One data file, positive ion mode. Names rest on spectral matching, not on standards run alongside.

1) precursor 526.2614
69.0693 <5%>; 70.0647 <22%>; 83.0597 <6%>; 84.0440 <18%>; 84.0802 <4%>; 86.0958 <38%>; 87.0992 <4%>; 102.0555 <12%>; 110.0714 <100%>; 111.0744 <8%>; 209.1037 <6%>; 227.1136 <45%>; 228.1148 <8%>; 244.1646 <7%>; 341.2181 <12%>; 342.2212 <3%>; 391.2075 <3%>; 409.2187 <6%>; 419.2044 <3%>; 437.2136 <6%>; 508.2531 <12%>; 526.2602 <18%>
Likely formula C22H35N7O8 ([M+H]+, ion C22H36N7O8+). Likely class: Polypeptides. Retention 5.9 min.
Structure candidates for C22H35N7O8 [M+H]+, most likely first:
CCC(C)C(NC(=O)CNC(=O)C(N)CCC(=O)O)C(=O)NC(Cc1cnc[nH]1)C(=O)NC(C)C(=O)O (in silico) (14%)
CC(C)CC(NC(=O)CNC(=O)C(N)CCC(=O)O)C(=O)NC(Cc1cnc[nH]1)C(=O)NC(C)C(=O)O (8%)
something else (78%)
Peaks:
526.2602 precursor
508.2531 C22H34N7O7+ (H2O lost)
437.2136 C19H29N6O6+ (C3H7NO2 lost)
409.2187 C18H29N6O5+
227.1136 C9H15N4O3+
209.1037 C9H13N4O2+
110.0714 C5H8N3+
102.0555 C4H8NO2+
86.0958 C5H12N+
84.0802 C5H10N+
84.0440 C4H6NO+
83.0597 C4H7N2+
70.0647 C4H8N+
69.0693 C5H9+

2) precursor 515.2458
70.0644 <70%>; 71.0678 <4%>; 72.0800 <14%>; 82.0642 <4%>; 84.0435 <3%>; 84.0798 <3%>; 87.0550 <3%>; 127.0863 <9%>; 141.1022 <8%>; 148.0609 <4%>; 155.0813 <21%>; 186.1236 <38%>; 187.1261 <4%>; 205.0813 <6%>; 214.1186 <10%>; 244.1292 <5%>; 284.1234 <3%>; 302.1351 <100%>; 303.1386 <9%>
Likely formula C21H34N6O9 ([M+H]+, ion C21H35N6O9+). Likely class: Carboxylic acids and derivatives. Retention 5.9 min.
Structure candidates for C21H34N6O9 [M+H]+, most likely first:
CC(C)C(NC(=O)C(N)CC(N)=O)C(=O)N1CCCC1C(=O)NCC(=O)NC(CCC(=O)O)C(=O)O (in silico) (21%)
something else (79%)
Peaks:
302.1351 C12H20N3O6+
244.1292 C10H18N3O4+
214.1186 C9H16N3O3+
205.0813 C7H13N2O5+
186.1236 C8H16N3O2+
155.0813 C7H11N2O2+
141.1022 C7H13N2O+
127.0863 C6H11N2O+
82.0642 C5H8N+
72.0800 C4H10N+
70.0644 C4H8N+

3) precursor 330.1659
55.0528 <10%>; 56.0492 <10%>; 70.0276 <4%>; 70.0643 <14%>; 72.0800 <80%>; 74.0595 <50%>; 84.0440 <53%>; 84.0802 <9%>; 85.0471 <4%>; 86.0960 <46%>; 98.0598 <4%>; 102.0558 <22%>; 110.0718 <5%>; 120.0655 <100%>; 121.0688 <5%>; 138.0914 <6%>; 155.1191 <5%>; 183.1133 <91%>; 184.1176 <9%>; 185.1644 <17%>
Composition C14H24N3O6+; not identified further. Retention 6.0 min.
Peaks:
185.1644 C10H21N2O+
183.1133 C9H15N2O2+
138.0914 C8H12NO+
120.0655 C4H10NO3+
110.0718 C5H8N3+
102.0558 C4H8NO2+
86.0960 C5H12N+
84.0802 C5H10N+
84.0440 C4H6NO+
74.0595 C3H8NO+
72.0800 C4H10N+
70.0643 C4H8N+
56.0492 C3H6N+

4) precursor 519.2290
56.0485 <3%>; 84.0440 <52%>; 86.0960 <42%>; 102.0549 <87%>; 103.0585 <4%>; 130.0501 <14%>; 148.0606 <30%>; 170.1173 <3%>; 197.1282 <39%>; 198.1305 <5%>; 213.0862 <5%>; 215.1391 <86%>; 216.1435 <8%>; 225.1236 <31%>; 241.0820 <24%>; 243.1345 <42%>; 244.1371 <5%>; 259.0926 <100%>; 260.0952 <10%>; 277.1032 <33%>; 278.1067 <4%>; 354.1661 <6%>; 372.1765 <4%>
Likely formula C21H34N4O11 ([M+H]+, ion C21H35N4O11+). Likely class: Polypeptides. Retention 6.0 min.
Structure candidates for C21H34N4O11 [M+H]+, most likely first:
CC(C)CC(NC(=O)C(N)CCC(=O)O)C(=O)NC(CCC(=O)O)C(=O)NC(CCC(=O)O)C(=O)O (in silico) (15%)
something else (85%)
Peaks:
372.1765 C16H26N3O7+
354.1661 C16H24N3O6+
277.1032 C10H17N2O7+
259.0926 C10H15N2O6+
243.1345 C11H19N2O4+
241.0820 C10H13N2O5+
225.1236 C11H17N2O3+
215.1391 C10H19N2O3+
213.0862 C9H13N2O4+
197.1282 C10H17N2O2+
148.0606 C5H10NO4+
130.0501 C5H8NO3+
102.0549 C4H8NO2+
86.0960 C5H12N+
84.0440 C4H6NO+

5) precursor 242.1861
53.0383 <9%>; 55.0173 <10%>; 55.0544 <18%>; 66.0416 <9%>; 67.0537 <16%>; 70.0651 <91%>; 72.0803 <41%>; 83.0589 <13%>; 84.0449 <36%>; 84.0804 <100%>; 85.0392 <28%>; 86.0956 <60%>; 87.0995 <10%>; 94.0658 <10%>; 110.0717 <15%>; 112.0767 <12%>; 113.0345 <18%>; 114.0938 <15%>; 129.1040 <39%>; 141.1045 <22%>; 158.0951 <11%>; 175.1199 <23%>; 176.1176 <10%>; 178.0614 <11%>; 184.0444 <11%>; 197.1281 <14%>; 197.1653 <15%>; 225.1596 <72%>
Ion formula probably C12H24N3O2+. Retention 6.0 min.
Peaks:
225.1596 C12H21N2O2+ (NH3 lost)
197.1653 C11H21N2O+ (CH3NO lost)
197.1281 C10H17N2O2+ (C2H7N lost)
176.1176 C10H14N3+ (C2H10O2 lost)
113.0345 C4H5N2O2+
112.0767 C6H10NO+
110.0717 C5H8N3+
94.0658 C6H8N+
86.0956 C5H12N+
85.0392 C3H5N2O+
84.0804 C5H10N+
84.0449 C4H6NO+
72.0803 C4H10N+
70.0651 C4H8N+
67.0537 C5H7+
55.0544 C4H7+
55.0173 C3H3O+
53.0383 C4H5+

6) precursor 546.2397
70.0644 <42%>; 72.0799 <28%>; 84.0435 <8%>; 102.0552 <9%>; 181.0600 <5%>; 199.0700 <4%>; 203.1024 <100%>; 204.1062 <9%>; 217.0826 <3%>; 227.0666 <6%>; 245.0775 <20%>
Composition C22H36N5O11+; not identified further. Likely class: Polypeptides. Retention 6.0 min.
Peaks:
245.0775 C9H13N2O6+
227.0666 C9H11N2O5+
203.1024 C8H15N2O4+
181.0600 C8H9N2O3+
102.0552 C4H8NO2+
84.0435 C4H6NO+
72.0799 C4H10N+
70.0644 C4H8N+

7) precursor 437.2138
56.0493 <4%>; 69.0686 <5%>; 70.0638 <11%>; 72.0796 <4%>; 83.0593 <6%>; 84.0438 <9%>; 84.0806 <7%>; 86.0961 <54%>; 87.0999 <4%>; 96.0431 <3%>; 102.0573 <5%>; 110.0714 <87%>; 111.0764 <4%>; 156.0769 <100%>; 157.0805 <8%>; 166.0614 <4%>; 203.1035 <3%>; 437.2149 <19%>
Composition C19H29N6O6+; not identified further. Likely class: Polypeptides. Retention 6.0 min.
Peaks:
437.2149 precursor
166.0614 C7H8N3O2+
156.0769 C6H10N3O2+
110.0714 C5H8N3+
86.0961 C5H12N+
84.0806 C5H10N+
84.0438 C4H6NO+

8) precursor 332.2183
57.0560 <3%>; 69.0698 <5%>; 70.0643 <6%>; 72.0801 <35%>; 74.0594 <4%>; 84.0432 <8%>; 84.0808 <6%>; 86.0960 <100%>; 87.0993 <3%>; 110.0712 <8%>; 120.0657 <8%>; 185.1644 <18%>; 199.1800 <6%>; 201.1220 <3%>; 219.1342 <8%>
Likely formula C15H29N3O5 ([M+H]+, ion C15H30N3O5+). Retention 6.0 min.
Structure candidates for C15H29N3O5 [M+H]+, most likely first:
Leu-Val-Thr, CC(C)CC(N)C(=O)NC(C(=O)NC(C(=O)O)C(C)O)C(C)C (8%)
Ile-Val-Thr, CCC(C)C(N)C(=O)NC(C(=O)NC(C(=O)O)C(C)O)C(C)C (3%)
something else (89%)
Peaks:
219.1342 C9H19N2O4+
199.1800 C11H23N2O+
185.1644 C10H21N2O+
120.0657 C4H10NO3+
110.0712 C5H8N3+
86.0960 C5H12N+
84.0808 C5H10N+
74.0594 C3H8NO+
72.0801 C4H10N+
70.0643 C4H8N+
69.0698 C5H9+

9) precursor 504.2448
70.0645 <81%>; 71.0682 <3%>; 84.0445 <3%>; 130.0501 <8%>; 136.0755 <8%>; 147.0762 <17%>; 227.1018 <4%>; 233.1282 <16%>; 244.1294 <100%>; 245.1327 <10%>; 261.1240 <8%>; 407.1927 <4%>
Likely formula C24H33N5O7 ([M+H]+, ion C24H34N5O7+). Likely class: Polypeptides. Retention 6.0 min.
Structure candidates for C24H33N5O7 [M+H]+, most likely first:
NC(=O)CCC(NC(=O)C1CCCN1C(=O)C(Cc1ccc(O)cc1)NC(=O)C1CCCN1)C(=O)O (in silico) (23%)
something else (77%)
Peaks:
261.1240 C14H17N2O3+
244.1294 C10H18N3O4+
233.1282 C13H17N2O2+
227.1018 C10H15N2O4+
147.0762 C5H11N2O3+
136.0755 C8H10NO+
130.0501 C5H8NO3+
70.0645 C4H8N+

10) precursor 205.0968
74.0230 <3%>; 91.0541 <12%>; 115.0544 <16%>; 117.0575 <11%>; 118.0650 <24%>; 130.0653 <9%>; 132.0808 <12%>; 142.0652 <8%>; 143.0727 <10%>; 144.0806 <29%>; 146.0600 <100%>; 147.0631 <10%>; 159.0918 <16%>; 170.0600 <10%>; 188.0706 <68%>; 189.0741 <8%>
[M+H]+ of Tryptophan (C11H12N2O2); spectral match. NC(Cc1c[nH]c2ccccc12)C(=O)O. Retention 6.0 min.
Peaks:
188.0706 C11H10NO2+ (NH3 lost)
170.0600 C11H8NO+ (H2O + NH3 lost)
159.0918 C10H11N2+ tryptophan immonium
146.0600 C9H8NO+ (C2H5NO lost)
144.0806 C10H10N+ (CH3NO2 lost)
142.0652 C10H8N+ (CH5NO2 lost)
132.0808 C9H10N+ (*Cc1c[nH]c2ccccc12)
130.0653 C9H8N+ indolylmethyl (quinolinium)
118.0650 C8H8N+ (*c1c[nH]c2ccccc12)
117.0575 C8H7N+•
115.0544 C9H7+ (C2H6N2O2 lost)
91.0541 C7H7+

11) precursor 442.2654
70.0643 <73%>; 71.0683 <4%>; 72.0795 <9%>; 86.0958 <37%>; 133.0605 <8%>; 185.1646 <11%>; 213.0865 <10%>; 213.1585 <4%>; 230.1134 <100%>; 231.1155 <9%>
Likely formula C20H35N5O6 ([M+H]+, ion C20H36N5O6+). Retention 6.0 min.
Structure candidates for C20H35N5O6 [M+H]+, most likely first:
CC(C)CC(N)C(=O)NC(C(=O)N1CCCC1C(=O)NC(CC(N)=O)C(=O)O)C(C)C (in silico) (7%)
CCC(C)C(N)C(=O)NC(C(=O)N1CCCC1C(=O)NC(CC(N)=O)C(=O)O)C(C)C (in silico) (4%)
something else (89%)
Peaks:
230.1134 C9H16N3O4+
213.0865 C9H13N2O4+
185.1646 C10H21N2O+
133.0605 C4H9N2O3+
86.0958 C5H12N+
70.0643 C4H8N+

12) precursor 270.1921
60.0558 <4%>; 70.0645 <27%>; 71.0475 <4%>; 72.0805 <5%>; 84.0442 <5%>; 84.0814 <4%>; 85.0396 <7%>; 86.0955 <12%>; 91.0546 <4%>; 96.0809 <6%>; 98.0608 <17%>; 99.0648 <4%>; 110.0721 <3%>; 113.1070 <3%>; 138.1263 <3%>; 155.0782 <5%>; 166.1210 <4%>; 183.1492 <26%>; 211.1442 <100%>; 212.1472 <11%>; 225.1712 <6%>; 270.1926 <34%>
Likely formula C12H23N5O2 ([M+H]+, ion C12H24N5O2+). Likely class: Carboxylic acids and derivatives. Retention 6.0 min.
Structure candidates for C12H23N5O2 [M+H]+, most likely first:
cyclo(L-Leu-Arg), CC(C)CC1NC(=O)C(CCCNC(=N)N)NC1=O (44%)
CCC(C)C1NC(=O)C(CCCNC(=N)N)NC1=O (in silico) (7%)
something else (49%)
Peaks:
270.1926 precursor
225.1712 C11H21N4O+ (CH3NO lost)
211.1442 C11H19N2O2+ (CH5N3 lost)
183.1492 C10H19N2O+ (C2H5N3O lost)
98.0608 C5H8NO+
96.0809 C6H10N+
86.0955 C5H12N+
85.0396 C3H5N2O+
84.0442 C4H6NO+
72.0805 C4H10N+
70.0645 C4H8N+

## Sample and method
Sample origin: Pseudomonas aeruginosa
MS platform: timsTOF Pro
Study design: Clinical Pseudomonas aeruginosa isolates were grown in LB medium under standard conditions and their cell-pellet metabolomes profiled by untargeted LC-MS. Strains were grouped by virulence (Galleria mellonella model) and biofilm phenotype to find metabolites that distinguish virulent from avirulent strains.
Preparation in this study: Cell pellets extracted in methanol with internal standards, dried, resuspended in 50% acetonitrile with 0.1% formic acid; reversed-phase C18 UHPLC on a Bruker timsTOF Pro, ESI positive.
Time: grown to OD600 about 2
Extract: methanol
Method: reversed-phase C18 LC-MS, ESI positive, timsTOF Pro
Material: bacterial cell pellet
Medium: LB medium
Strain: isolate MHH17546
Study: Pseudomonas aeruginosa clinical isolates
